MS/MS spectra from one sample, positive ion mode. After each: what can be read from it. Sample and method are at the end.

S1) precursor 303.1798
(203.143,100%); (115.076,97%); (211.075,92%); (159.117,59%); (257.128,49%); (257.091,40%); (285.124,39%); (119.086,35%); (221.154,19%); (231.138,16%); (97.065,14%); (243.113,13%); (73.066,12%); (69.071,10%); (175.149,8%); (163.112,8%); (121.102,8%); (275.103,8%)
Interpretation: Ion formula C15H27O6+; adduct and structure open. Estimated probability 0.91. Retention 10.7 min.
Assigned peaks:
- 231.138 = C15H19O2+ (H8O4 lost)
- 221.154 = C14H21O2+ (CH6O4 lost)
- 203.143 = C14H19O+
- 175.149 = C13H19+
- 163.112 = C11H15O+
- 159.117 = C12H15+
- 121.102 = C9H13+
- 119.086 = C9H11+
- 115.076 = C6H11O2+
- 97.065 = C6H9O+
- 73.066 = C4H9O+
- 69.071 = C5H9+

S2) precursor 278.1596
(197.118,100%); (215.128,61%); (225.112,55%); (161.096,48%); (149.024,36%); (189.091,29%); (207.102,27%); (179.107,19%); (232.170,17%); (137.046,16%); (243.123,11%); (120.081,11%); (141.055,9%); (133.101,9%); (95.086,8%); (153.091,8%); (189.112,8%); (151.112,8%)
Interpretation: Likely formula C12H20O6 ([M+NH4]+, ion C12H24NO6+). Estimated probability 0.94. Retention 10.8 min.
Chance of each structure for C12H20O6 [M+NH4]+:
- O=C(O)CCCCCCCC(=O)CC(O)C(=O)O (in silico): 14%
- 8-[(2S,4S)-2,4-dihydroxy-3-oxooxolan-2-yl]octanoic acid, O=C(O)CCCCCCCC1(O)OCC(O)C1=O: 9%
- none of these: 77%
Assigned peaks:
- 243.123 = C12H19O5+ (H2O + NH3 lost)
- 225.112 = C12H17O4+ (2 H2O + NH3 lost)
- 215.128 = C11H19O4+ (CH5NO2 lost)
- 207.102 = C12H15O3+ (H9NO3 lost)
- 197.118 = C11H17O3+ (CH7NO3 lost)
- 189.112 = C9H17O4+ (C3H7NO2 lost)
- 189.091 = C12H13O2+ (H11NO4 lost)
- 179.107 = C11H15O2+ (CH9NO4 lost)
- 161.096 = C11H13O+
- 153.091 = C9H13O2+
- 151.112 = C10H15O+
- 149.024 = C8H5O3+
- 141.055 = C7H9O3+
- 137.046 = C4H9O5+
- 133.101 = C10H13+
- 95.086 = C7H11+

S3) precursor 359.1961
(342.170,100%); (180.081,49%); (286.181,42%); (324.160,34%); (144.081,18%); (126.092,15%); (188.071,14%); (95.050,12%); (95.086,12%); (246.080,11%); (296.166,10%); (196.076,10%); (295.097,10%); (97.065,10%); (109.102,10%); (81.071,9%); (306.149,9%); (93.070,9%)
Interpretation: Tentative composition C20H27N2O4+. Estimated probability 0.78. Retention 10.8 min.
Assigned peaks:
- 342.170 = C20H24NO4+ (NH3 lost)
- 324.160 = C20H22NO3+ (H2O + NH3 lost)
- 306.149 = C20H20NO2+ (2 H2O + NH3 lost)
- 296.166 = C19H22NO2+ (CH5NO2 lost)
- 286.181 = C18H24NO2+ (C2H3NO2 lost)
- 196.076 = C13H10NO+
- 188.071 = C11H10NO2+
- 180.081 = C13H10N+
- 144.081 = C10H10N+
- 126.092 = C7H12NO+
- 109.102 = C8H13+
- 97.065 = C6H9O+
- 95.086 = C7H11+
- 95.050 = C6H7O+
- 93.070 = C7H9+
- 81.071 = C6H9+

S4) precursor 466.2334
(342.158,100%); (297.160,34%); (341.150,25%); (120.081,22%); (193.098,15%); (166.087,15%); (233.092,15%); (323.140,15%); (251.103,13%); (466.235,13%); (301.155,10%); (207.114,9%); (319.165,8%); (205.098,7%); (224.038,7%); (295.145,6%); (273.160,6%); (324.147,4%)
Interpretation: Formula only (level 4): C26H31N3O5, [M+H]+. Retention 10.9 min.
Assigned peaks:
- 466.235 = precursor
- 342.158 = C19H22N2O4+•
- 341.150 = C19H21N2O4+
- 323.140 = C19H19N2O3+
- 319.165 = C17H23N2O4+
- 301.155 = C17H21N2O3+
- 297.160 = C18H21N2O2+
- 295.145 = C18H19N2O2+
- 273.160 = C16H21N2O2+
- 251.103 = C12H15N2O4+
- 233.092 = C12H13N2O3+
- 207.114 = C11H15N2O2+
- 205.098 = C11H13N2O2+
- 193.098 = C10H13N2O2+
- 166.087 = C9H12NO2+
- 120.081 = C8H10N+

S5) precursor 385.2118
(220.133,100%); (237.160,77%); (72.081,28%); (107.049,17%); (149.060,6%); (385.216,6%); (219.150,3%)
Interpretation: Ion formula C22H29N2O4+; adduct and structure open. Estimated probability 0.98. Retention 11.0 min.
Assigned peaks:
- 385.216 = precursor
- 237.160 = C13H21N2O2+
- 220.133 = C13H18NO2+
- 149.060 = C9H9O2+
- 107.049 = C7H7O+
- 72.081 = C4H10N+

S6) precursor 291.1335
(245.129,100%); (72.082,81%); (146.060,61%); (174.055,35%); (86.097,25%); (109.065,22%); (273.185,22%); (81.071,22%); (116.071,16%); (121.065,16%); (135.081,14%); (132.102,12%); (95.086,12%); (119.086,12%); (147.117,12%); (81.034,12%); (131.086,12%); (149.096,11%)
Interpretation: Likely formula C15H18N2O4 ([M+H]+, ion C15H19N2O4+). Likely class: Carboxylic acids and derivatives. Estimated probability 0.93. Retention 11.0 min.
Assigned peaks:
- 245.129 = C14H17N2O2+ (CH2O2 lost)
- 174.055 = C10H8NO2+
- 149.096 = C10H13O+
- 147.117 = C11H15+
- 146.060 = C9H8NO+
- 135.081 = C9H11O+
- 132.102 = C6H14NO2+
- 131.086 = C10H11+
- 121.065 = C8H9O+
- 119.086 = C9H11+
- 116.071 = C5H10NO2+
- 109.065 = C7H9O+
- 95.086 = C7H11+
- 86.097 = C5H12N+
- 81.071 = C6H9+
- 81.034 = C5H5O+
- 72.082 = C4H10N+

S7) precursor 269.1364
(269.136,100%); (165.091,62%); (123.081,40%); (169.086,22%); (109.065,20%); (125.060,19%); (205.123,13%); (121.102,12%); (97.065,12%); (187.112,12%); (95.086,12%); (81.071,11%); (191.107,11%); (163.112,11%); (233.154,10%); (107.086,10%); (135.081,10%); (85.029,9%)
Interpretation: Likely formula C12H22O5 ([M+Na]+, ion C12H22NaO5+). Another ion of the same compound would help confirm this. Estimated probability 0.92. Retention 11.1 min.
Assigned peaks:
- 269.136 = precursor
- 191.107 = C12H15O2+ (H7NaO3 lost)
- 169.086 = C9H13O3+
- 165.091 = C10H13O2+
- 163.112 = C11H15O+
- 135.081 = C9H11O+
- 125.060 = C7H9O2+
- 123.081 = C8H11O+
- 121.102 = C9H13+
- 109.065 = C7H9O+
- 107.086 = C8H11+
- 97.065 = C6H9O+
- 95.086 = C7H11+
- 85.029 = C4H5O2+
- 81.071 = C6H9+

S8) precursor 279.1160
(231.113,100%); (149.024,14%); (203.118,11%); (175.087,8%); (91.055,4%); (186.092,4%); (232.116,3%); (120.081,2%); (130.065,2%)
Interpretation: Likely formula C14H18N2O2S ([M+H]+, ion C14H19N2O2S+). Estimated probability 0.95. Retention 11.1 min.
Chance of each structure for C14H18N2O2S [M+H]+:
- 3-benzyl-6-(2-methylsulfanylethyl)piperazine-2,5-dione, CSCCC1NC(=O)C(Cc2ccccc2)NC1=O (in silico): 20%
- none of these: 80%
Assigned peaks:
- 231.113 = C13H15N2O2+ (CH4S lost)
- 203.118 = C12H15N2O+ (C2H4OS lost)
- 175.087 = C10H11N2O+
- 91.055 = C7H7+

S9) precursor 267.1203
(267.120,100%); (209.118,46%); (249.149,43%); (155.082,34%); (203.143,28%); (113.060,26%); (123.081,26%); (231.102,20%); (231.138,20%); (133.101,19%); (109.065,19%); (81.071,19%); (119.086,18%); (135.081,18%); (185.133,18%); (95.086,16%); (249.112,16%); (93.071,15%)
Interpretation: Ion formula C12H20NaO5+; adduct and structure open. Another ion of the same compound would help confirm this. Estimated probability 0.93. Retention 11.3 min.
Assigned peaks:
- 267.120 = precursor
- 209.118 = C12H17O3+ (H3NaO2 lost)
- 135.081 = C9H11O+
- 133.101 = C10H13+
- 123.081 = C8H11O+
- 119.086 = C9H11+
- 113.060 = C6H9O2+
- 109.065 = C7H9O+
- 95.086 = C7H11+
- 93.071 = C7H9+
- 81.071 = C6H9+

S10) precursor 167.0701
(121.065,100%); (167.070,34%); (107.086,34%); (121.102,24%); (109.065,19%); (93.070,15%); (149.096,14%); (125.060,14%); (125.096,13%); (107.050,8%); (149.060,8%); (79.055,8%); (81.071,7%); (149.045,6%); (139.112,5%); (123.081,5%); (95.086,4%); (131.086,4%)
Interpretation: Level 3: related to the [M+H-H2O]+ ion of 3,4-dihydroxyphenylglycol, OCC(O)c1ccc(O)c(O)c1, with +CH2 (+14.0157 Da). Ion formula C9H11O3+. The formula is firmer than the structure. Retention 11.4 min.
Assigned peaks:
- 167.070 = precursor
- 149.060 = C9H9O2+ (H2O lost)
- 125.060 = C7H9O2+ (C2H2O lost)
- 121.065 = C8H9O+ (CH2O2 lost)
- 109.065 = C7H9O+ (C2H2O2 lost)
- 107.050 = C7H7O+ (C2H4O2 lost)
- 95.086 = C7H11+ (C2O3 lost)
- 93.070 = C7H9+ (C2H2O3 lost)
- 81.071 = C6H9+ (C3H2O3 lost)
- 79.055 = C6H7+ (C3H4O3 lost)

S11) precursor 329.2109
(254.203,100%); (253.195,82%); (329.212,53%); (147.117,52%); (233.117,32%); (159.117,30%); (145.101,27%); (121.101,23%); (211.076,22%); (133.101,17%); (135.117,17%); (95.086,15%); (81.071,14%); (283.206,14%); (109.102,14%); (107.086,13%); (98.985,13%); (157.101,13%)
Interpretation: Ion formula C21H29O3+; adduct and structure open. Estimated probability 0.99. Retention 11.4 min.
Assigned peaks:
- 329.212 = precursor
- 283.206 = C20H27O+ (CH2O2 lost)
- 254.203 = C19H26+•
- 253.195 = C19H25+ (C2H4O3 lost)
- 233.117 = C14H17O3+ (C7H12 lost)
- 159.117 = C12H15+
- 157.101 = C12H13+
- 147.117 = C11H15+
- 145.101 = C11H13+
- 135.117 = C10H15+
- 133.101 = C10H13+
- 121.101 = C9H13+
- 109.102 = C8H13+
- 107.086 = C8H11+
- 95.086 = C7H11+
- 81.071 = C6H9+

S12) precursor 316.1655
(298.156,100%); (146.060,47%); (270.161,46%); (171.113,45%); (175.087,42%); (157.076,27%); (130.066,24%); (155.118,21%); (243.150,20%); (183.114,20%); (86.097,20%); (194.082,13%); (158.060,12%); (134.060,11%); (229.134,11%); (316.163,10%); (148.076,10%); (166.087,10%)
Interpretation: [M+H]+ of C17H21N3O3; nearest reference C1C2C(=O)NC(CC(C)C)C(=O)N2C2Nc3ccccc3C12O, or a close isomer. Compound class: Indoles and derivatives. Retention 11.4 min.
Assigned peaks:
- 298.156 = C17H20N3O2+ (H2O lost)
- 270.161 = C16H20N3O+ (CH2O2 lost)
- 243.150 = C15H19N2O+ (C2H3NO2 lost)
- 183.114 = C9H15N2O2+
- 175.087 = C10H11N2O+
- 171.113 = C8H15N2O2+
- 158.060 = C10H8NO+
- 157.076 = C10H9N2+
- 155.118 = C8H15N2O+
- 146.060 = C9H8NO+
- 134.060 = C8H8NO+
- 130.066 = C9H8N+
- 86.097 = C5H12N+

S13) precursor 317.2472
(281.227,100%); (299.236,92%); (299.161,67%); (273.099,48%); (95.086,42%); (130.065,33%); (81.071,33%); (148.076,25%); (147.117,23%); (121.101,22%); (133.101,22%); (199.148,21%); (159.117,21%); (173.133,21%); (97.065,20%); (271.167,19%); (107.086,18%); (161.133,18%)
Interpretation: Ion formula C21H33O2+; adduct and structure open. Estimated probability 1.00. Retention 11.5 min.
Chance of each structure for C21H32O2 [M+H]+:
- pregnenolone, CC(=O)C1CCC2C3CC=C4CC(O)CCC4(C)C3CCC12C: 7%
- 5beta-pregnan-3,20-dione, CC(=O)C1CCC2C3CCC4CC(=O)CCC4(C)C3CCC12C: 7%
- none of these: 86%
Assigned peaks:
- 281.227 = C21H29+ (2 H2O lost)
- 199.148 = C15H19+
- 173.133 = C13H17+
- 161.133 = C12H17+
- 159.117 = C12H15+
- 147.117 = C11H15+
- 133.101 = C10H13+
- 121.101 = C9H13+
- 107.086 = C8H11+
- 97.065 = C6H9O+
- 95.086 = C7H11+
- 81.071 = C6H9+

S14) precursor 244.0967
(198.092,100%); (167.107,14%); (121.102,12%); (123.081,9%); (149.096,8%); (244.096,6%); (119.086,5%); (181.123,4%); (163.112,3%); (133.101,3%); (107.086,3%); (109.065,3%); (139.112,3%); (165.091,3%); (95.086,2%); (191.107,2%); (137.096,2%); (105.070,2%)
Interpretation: Tentative composition C14H14NO3+. Estimated probability 0.88. Retention 11.5 min.
Assigned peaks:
- 244.096 = precursor
- 198.092 = C13H12NO+ (CH2O2 lost)
- 123.081 = C8H11O+
- 119.086 = C9H11+

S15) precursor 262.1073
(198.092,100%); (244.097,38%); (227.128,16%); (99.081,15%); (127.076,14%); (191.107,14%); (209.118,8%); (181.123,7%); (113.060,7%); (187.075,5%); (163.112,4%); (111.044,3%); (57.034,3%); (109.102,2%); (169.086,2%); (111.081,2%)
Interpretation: Tentative composition C14H16NO4+. Estimated probability 0.78. Retention 11.6 min.
Assigned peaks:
- 244.097 = C14H14NO3+ (H2O lost)
- 198.092 = C13H12NO+ (CH2O2 + H2O lost)
- 191.107 = C12H15O2+ (C2HNO2 lost)
- 187.075 = C12H11O2+ (C2H5NO2 lost)
- 163.112 = C11H15O+ (C3HNO3 lost)
- 127.076 = C7H11O2+
- 113.060 = C6H9O2+
- 99.081 = C6H11O+

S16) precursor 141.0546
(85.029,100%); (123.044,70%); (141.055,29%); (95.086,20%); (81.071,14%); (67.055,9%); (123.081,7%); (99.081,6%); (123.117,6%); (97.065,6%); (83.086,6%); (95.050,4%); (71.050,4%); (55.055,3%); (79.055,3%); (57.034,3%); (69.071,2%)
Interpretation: Ion formula C7H9O3+; adduct and structure open. Estimated probability 1.00. Retention 11.6 min.
Assigned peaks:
- 141.055 = precursor
- 123.044 = C7H7O2+ (H2O lost)
- 97.065 = C6H9O+ (CO2 lost)
- 95.050 = C6H7O+ (CH2O2 lost)
- 85.029 = C4H5O2+ (C3H4O lost)
- 67.055 = C5H7+ (C2H2O3 lost)

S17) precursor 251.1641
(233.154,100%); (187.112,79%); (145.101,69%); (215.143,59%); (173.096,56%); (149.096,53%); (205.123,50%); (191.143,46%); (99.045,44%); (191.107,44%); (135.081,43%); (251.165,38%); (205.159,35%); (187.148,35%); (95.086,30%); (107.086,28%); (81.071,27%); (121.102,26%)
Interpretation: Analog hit: 5-hydroxyculmorin | CC1(C)C(O)CCC2(C)C3C(O)CC2(C)C(O)C31 | [M+H-H2O]+ | delta +13.9793 | +O -H2. That gives C15H23O3+. The link is tentative. Retention 11.6 min.
Assigned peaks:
- 251.165 = precursor
- 233.154 = C15H21O2+ (H2O lost)
- 215.143 = C15H19O+ (2 H2O lost)
- 205.159 = C14H21O+ (CH2O2 lost)
- 191.143 = C13H19O+ (C2H4O2 lost)
- 191.107 = C12H15O2+ (C3H8O lost)
- 187.112 = C13H15O+ (C2H8O2 lost)
- 173.096 = C12H13O+ (C3H10O2 lost)
- 149.096 = C10H13O+
- 145.101 = C11H13+
- 135.081 = C9H11O+
- 121.102 = C9H13+
- 107.086 = C8H11+
- 99.045 = C5H7O2+
- 95.086 = C7H11+
- 81.071 = C6H9+

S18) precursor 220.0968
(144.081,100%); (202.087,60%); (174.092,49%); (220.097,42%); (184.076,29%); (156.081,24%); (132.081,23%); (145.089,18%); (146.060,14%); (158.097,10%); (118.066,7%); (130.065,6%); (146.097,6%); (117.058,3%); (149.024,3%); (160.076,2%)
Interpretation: Tentative: 2-hydroxy-3-(1H-indol-3-yl)butanoic acid (C12H13NO3, [M+H]+), CC(c1c[nH]c2ccccc12)C(O)C(=O)O, or a close isomer. (Indoles and derivatives). Retention 11.6 min.
Assigned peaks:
- 220.097 = precursor
- 202.087 = C12H12NO2+ (H2O lost)
- 184.076 = C12H10NO+ (2 H2O lost)
- 174.092 = C11H12NO+ (CH2O2 lost)
- 160.076 = C10H10NO+ (C2H4O2 lost)
- 158.097 = C11H12N+ (CH2O3 lost)
- 156.081 = C11H10N+ (CH2O2 + H2O lost)
- 146.097 = C10H12N+ (C2H2O3 lost)
- 146.060 = C9H8NO+ (C3H6O2 lost)
- 145.089 = C10H11N+•
- 144.081 = C10H10N+ (C2H4O3 lost)
- 132.081 = C9H10N+ (C3H4O3 lost)
- 130.065 = C9H8N+ (C3H6O3 lost)
- 118.066 = C8H8N+

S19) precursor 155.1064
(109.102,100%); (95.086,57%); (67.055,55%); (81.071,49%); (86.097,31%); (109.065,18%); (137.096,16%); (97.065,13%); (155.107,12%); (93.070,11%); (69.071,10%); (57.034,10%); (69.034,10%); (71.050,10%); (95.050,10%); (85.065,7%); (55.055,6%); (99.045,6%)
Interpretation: Lipid FA 9:2 (C9H14O2, [M+H]+), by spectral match. Belongs to fatty acid. Retention 11.7 min.
Assigned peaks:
- 155.107 = precursor
- 137.096 = C9H13O+ (H2O lost)
- 109.102 = C8H13+ (CH2O2 lost)
- 109.065 = C7H9O+ (C2H6O lost)
- 99.045 = C5H7O2+ (C4H8 lost)
- 97.065 = C6H9O+ (C3H6O lost)
- 95.086 = C7H11+ (C2H4O2 lost)
- 95.050 = C6H7O+ (C3H8O lost)
- 93.070 = C7H9+ (C2H6O2 lost)
- 85.065 = C5H9O+ (C4H6O lost)
- 81.071 = C6H9+ (C3H6O2 lost)
- 71.050 = C4H7O+ (C5H8O lost)
- 69.071 = C5H9+ (C4H6O2 lost)
- 67.055 = C5H7+ (C4H8O2 lost)
- 57.034 = C3H5O+ (C6H10O lost)
- 55.055 = C4H7+

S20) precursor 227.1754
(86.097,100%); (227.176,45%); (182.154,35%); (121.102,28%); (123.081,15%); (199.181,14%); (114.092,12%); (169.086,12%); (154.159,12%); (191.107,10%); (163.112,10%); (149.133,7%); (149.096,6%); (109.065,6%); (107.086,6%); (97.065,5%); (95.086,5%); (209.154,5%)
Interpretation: Likely formula C12H22N2O2 ([M+H]+, ion C12H23N2O2+). Likely class: Carboxylic acids and derivatives. Estimated probability 0.94. Retention 11.8 min.
Chance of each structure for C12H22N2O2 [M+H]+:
- Cyclo(L-leucyl-leucyl), CC(C)CC1NC(=O)C(CC(C)C)NC1=O: 42%
- Cyclo-(Leu-Ile), CCC(C)C1N=C(O)C(CC(C)C)N=C1O: 21%
- cyclo(L-isoleucyl-isoleucyl), CCC(C)C1NC(=O)C(C(C)CC)NC1=O: 4%
- 3,3,6,6-tetraethylpiperazine-2,5-dione, CCC1(CC)NC(=O)C(CC)(CC)NC1=O: 3%
- none of these: 30%
Assigned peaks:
- 227.176 = precursor
- 199.181 = C11H23N2O+ (CO lost)
- 182.154 = C11H20NO+ (CH3NO lost)
- 163.112 = C11H15O+ (CH8N2O lost)
- 154.159 = C10H20N+ (C2H3NO2 lost)
- 149.133 = C11H17+ (CH6N2O2 lost)
- 149.096 = C10H13O+ (C2H10N2O lost)
- 123.081 = C8H11O+
- 121.102 = C9H13+
- 114.092 = C6H12NO+
- 109.065 = C7H9O+
- 107.086 = C8H11+
- 97.065 = C6H9O+
- 95.086 = C7H11+
- 86.097 = C5H12N+

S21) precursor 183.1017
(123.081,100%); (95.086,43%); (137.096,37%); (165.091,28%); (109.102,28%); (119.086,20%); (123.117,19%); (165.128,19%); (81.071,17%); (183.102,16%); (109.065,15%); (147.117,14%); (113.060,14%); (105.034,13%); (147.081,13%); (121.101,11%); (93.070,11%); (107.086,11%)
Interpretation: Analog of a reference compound (COc1ccc(OC)c(CCN)c1); mass difference +0.9840, +O -HN. Formula C10H14O3, [M+H]+. Treat the relationship as a lead only. Retention 11.8 min.
Assigned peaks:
- 183.102 = precursor
- 165.091 = C10H13O2+ (H2O lost)
- 147.081 = C10H11O+ (2 H2O lost)
- 137.096 = C9H13O+ (CH2O2 lost)
- 123.081 = C8H11O+ (C2H4O2 lost)
- 121.101 = C9H13+ (CH2O3 lost)
- 119.086 = C9H11+ (CH2O2 + H2O lost)
- 113.060 = C6H9O2+ (C4H6O lost)
- 109.102 = C8H13+ (C2H2O3 lost)
- 109.065 = C7H9O+ (C3H6O2 lost)
- 107.086 = C8H11+ (C2H4O3 lost)
- 105.034 = C7H5O+ (C3H10O2 lost)
- 95.086 = C7H11+ (C3H4O3 lost)
- 93.070 = C7H9+ (C3H6O3 lost)
- 81.071 = C6H9+

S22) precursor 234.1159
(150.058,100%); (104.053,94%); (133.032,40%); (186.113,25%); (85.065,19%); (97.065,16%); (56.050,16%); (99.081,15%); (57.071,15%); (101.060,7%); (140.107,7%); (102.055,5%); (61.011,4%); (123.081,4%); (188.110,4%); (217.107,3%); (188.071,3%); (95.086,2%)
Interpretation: Likely formula C10H19NO3S ([M+H]+, ion C10H20NO3S+). Likely class: Carboxylic acids and derivatives. Estimated probability 0.96. Retention 11.8 min.
Assigned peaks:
- 186.113 = C9H16NO3+ (CH4S lost)
- 150.058 = C5H12NO2S+ (C5H8O lost)
- 140.107 = C8H14NO+ (C2H6O2S lost)
- 133.032 = C5H9O2S+
- 104.053 = C4H10NS+
- 102.055 = C4H8NO2+
- 101.060 = C5H9O2+
- 99.081 = C6H11O+
- 97.065 = C6H9O+
- 85.065 = C5H9O+
- 61.011 = C2H5S+
- 57.071 = C4H9+
- 56.050 = C3H6N+

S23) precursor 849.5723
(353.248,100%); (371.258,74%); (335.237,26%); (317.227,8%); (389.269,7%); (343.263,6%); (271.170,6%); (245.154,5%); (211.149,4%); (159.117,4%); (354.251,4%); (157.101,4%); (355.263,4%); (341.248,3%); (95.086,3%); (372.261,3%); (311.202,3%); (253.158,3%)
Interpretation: Ion formula C48H81O12+; adduct and structure open. Likely class: Steroids and steroid derivatives. Estimated probability 1.00. Retention 11.9 min.
Chance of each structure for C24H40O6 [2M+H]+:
- CC(CCC(=O)O)C1CCC2C3C(O)C(O)C4CC(O)CCC4(C)C3CC(O)C12C: 30%
- 1beta-Hydroxycholic acid, CC(CCC(=O)O)C1CCC2C3C(O)CC4CC(O)CC(O)C4(C)C3CC(O)C12C: 7%
- 2b-Hydroxycholate, CC(CCC(=O)O)C1CCC2C3C(O)CC4CC(O)C(O)CC4(C)C3CC(O)C12C: 6%
- CC(CCC(=O)O)C1CCC2C3C(O)CC4(O)CC(O)CCC4(C)C3CC(O)C12C: 4%
- none of these: 53%
Assigned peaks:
- 389.269 = C24H37O4+
- 371.258 = C24H35O3+
- 353.248 = C24H33O2+
- 343.263 = C23H35O2+
- 335.237 = C24H31O+
- 317.227 = C24H29+
- 271.170 = C18H23O2+
- 245.154 = C16H21O2+

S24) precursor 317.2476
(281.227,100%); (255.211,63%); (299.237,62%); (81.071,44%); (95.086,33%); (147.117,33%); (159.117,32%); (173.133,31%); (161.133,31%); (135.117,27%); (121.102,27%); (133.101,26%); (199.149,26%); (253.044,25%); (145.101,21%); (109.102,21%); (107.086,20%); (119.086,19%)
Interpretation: Ion formula C21H33O2+; adduct and structure open. Likely class: Steroids and steroid derivatives. Estimated probability 1.00. Retention 11.9 min.
Assigned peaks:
- 299.237 = C21H31O+ (H2O lost)
- 281.227 = C21H29+ (2 H2O lost)
- 255.211 = C19H27+ (C2H6O2 lost)
- 199.149 = C15H19+
- 173.133 = C13H17+
- 161.133 = C12H17+
- 159.117 = C12H15+
- 147.117 = C11H15+
- 145.101 = C11H13+
- 135.117 = C10H15+
- 133.101 = C10H13+
- 121.102 = C9H13+
- 119.086 = C9H11+
- 109.102 = C8H13+
- 107.086 = C8H11+
- 95.086 = C7H11+
- 81.071 = C6H9+

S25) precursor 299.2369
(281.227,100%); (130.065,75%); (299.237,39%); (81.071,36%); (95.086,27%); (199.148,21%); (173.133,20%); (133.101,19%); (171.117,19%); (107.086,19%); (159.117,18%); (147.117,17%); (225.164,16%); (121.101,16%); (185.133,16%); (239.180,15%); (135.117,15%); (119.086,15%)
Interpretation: Ion formula C21H31O+; adduct and structure open. Likely class: Steroids and steroid derivatives. Estimated probability 1.00. Retention 11.9 min.
Chance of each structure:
- 5beta-pregnan-3,20-dione, CC(=O)C1CCC2C3CCC4CC(=O)CCC4(C)C3CCC12C as [M+H-H2O]+: 46%
- CC(=O)C1CCC2C3C=CC4=CCCCC4(C)C3CCC12C as [M+H]+: 11%
- none of these: 43%
Assigned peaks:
- 299.237 = precursor
- 281.227 = C21H29+ (H2O lost)
- 239.180 = C18H23+ (C3H8O lost)
- 225.164 = C17H21+ (C4H10O lost)
- 199.148 = C15H19+
- 185.133 = C14H17+
- 173.133 = C13H17+
- 171.117 = C13H15+
- 159.117 = C12H15+
- 147.117 = C11H15+
- 135.117 = C10H15+
- 133.101 = C10H13+
- 121.101 = C9H13+
- 119.086 = C9H11+
- 107.086 = C8H11+
- 95.086 = C7H11+
- 81.071 = C6H9+

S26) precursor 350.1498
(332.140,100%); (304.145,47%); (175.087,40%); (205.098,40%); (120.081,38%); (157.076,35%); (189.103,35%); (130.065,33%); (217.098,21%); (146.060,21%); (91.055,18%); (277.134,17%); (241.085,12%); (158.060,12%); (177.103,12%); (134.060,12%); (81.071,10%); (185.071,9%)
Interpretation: Likely formula C20H19N3O3 ([M+H]+, ion C20H20N3O3+). Estimated probability 0.96. Retention 12.0 min.
Chance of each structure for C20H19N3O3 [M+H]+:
- O=C1NC(Cc2ccccc2)C(=O)N2C1CC1(O)c3ccccc3NC21: 50%
- O=C1NC(Cc2cn(O)c3ccccc23)C(=O)NC1Cc1ccccc1: 6%
- none of these: 44%
Assigned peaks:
- 332.140 = C20H18N3O2+ (H2O lost)
- 304.145 = C19H18N3O+ (CH2O2 lost)
- 277.134 = C18H17N2O+ (C2H3NO2 lost)
- 241.085 = C13H11N3O2+•
- 217.098 = C12H13N2O2+
- 205.098 = C11H13N2O2+
- 189.103 = C11H13N2O+
- 185.071 = C11H9N2O+
- 177.103 = C10H13N2O+
- 175.087 = C10H11N2O+
- 158.060 = C10H8NO+
- 157.076 = C10H9N2+
- 146.060 = C9H8NO+
- 134.060 = C8H8NO+
- 130.065 = C9H8N+
- 120.081 = C8H10N+
- 91.055 = C7H7+
- 81.071 = C6H9+

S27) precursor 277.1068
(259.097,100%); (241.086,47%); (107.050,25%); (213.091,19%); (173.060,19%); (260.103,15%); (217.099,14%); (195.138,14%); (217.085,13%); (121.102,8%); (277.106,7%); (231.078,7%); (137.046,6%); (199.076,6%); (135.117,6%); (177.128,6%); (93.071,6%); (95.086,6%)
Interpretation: Likely formula C15H16O5 ([M+H]+, ion C15H17O5+). Estimated probability 0.91. Retention 12.0 min.
Assigned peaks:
- 277.106 = precursor
- 259.097 = C15H15O4+ (H2O lost)
- 241.086 = C15H13O3+ (2 H2O lost)
- 213.091 = C14H13O2+ (CH2O2 + H2O lost)
- 199.076 = C13H11O2+ (C2H6O3 lost)
- 177.128 = C12H17O+ (C3O4 lost)
- 173.060 = C11H9O2+
- 137.046 = C4H9O5+
- 121.102 = C9H13+
- 107.050 = C7H7O+
- 95.086 = C7H11+
- 93.071 = C7H9+

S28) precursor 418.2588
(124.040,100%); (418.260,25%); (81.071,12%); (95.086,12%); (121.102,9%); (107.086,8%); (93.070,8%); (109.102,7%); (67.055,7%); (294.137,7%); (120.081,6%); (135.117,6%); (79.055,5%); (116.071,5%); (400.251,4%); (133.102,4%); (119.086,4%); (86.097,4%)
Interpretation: C24H36NO5+ fits the precursor and fragments; [M+H]+ of C24H35NO5. Structure not assigned. Retention 12.1 min.
Assigned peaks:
- 418.260 = precursor
- 400.251 = C24H34NO4+ (H2O lost)
- 135.117 = C10H15+
- 124.040 = C6H6NO2+
- 121.102 = C9H13+
- 120.081 = C8H10N+
- 116.071 = C5H10NO2+
- 109.102 = C8H13+
- 107.086 = C8H11+
- 95.086 = C7H11+
- 93.070 = C7H9+
- 81.071 = C6H9+
- 79.055 = C6H7+
- 67.055 = C5H7+

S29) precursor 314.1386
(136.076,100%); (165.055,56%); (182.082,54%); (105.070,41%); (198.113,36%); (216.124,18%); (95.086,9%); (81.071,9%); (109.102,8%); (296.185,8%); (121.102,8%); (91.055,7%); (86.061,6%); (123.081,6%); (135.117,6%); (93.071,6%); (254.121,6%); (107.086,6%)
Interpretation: Likely formula C18H19NO4 ([M+H]+, ion C18H20NO4+). Likely class: Carboxylic acids and derivatives. Estimated probability 0.99. Retention 12.3 min.
Assigned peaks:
- 198.113 = C10H16NO3+
- 182.082 = C9H12NO3+
- 165.055 = C9H9O3+
- 136.076 = C8H10NO+
- 135.117 = C10H15+
- 123.081 = C8H11O+
- 121.102 = C9H13+
- 109.102 = C8H13+
- 107.086 = C8H11+
- 105.070 = C8H9+
- 95.086 = C7H11+
- 93.071 = C7H9+
- 91.055 = C7H7+
- 86.061 = C4H8NO+
- 81.071 = C6H9+

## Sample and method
Source: Mus musculus
MS platform: Q-Exactive
Study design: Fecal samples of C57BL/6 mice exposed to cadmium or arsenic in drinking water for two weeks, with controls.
Sample: medium: drinking water; material: feces; strain: C57BL/6; time: 2 weeks exposure; method: nanoLC Q-Exactive positive DDA
Study: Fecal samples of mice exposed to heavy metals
